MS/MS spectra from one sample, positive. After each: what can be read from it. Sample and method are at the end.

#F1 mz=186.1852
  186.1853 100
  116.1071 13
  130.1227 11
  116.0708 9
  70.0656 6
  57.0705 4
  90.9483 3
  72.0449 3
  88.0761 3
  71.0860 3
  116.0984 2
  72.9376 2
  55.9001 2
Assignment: Ion C11H24NO+, likely [M+H]+ of C11H23NO; structure open. Observed at 11.1 min.
Peak formulas, by exact mass: m/z 186.1853 C11H24NO+ precursor; m/z 130.1227 C7H16NO+ (loss of C4H8); m/z 116.1071 C6H14NO+ (loss of C5H10); m/z 88.0761 C4H10NO+ (loss of C7H14); m/z 72.0449 C3H6NO+; m/z 71.0860 C5H11+; m/z 70.0656 C4H8N+; m/z 57.0705 C4H9+

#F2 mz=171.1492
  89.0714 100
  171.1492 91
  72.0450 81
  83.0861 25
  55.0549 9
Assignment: Ion C9H19N2O+, likely [M+H]+ of C9H18N2O; structure open. Observed at 11.2 min.
Candidates for C9H18N2O [M+H]+, with the chance of each: 3-Cyclohexyl-1,1-dimethylurea, CN(C)C(=O)NC1CCCCC1 0.28; not listed 0.72
Peak formulas, by exact mass: m/z 171.1492 C9H19N2O+ precursor; m/z 89.0714 C3H9N2O+ (loss of C6H10); m/z 83.0861 C6H11+ (loss of C3H8N2O); m/z 72.0450 C3H6NO+ (loss of C6H13N); m/z 55.0549 C4H7+

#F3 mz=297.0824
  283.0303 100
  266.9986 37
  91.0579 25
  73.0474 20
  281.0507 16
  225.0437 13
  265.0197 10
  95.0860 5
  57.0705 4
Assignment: Unknown. Observed at 11.2 min.

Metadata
Acquired on: Q Exactive HF
Sample metadata: method: C18 reverse phase, positive ESI, Q Exactive HF; run type: blank
Dataset: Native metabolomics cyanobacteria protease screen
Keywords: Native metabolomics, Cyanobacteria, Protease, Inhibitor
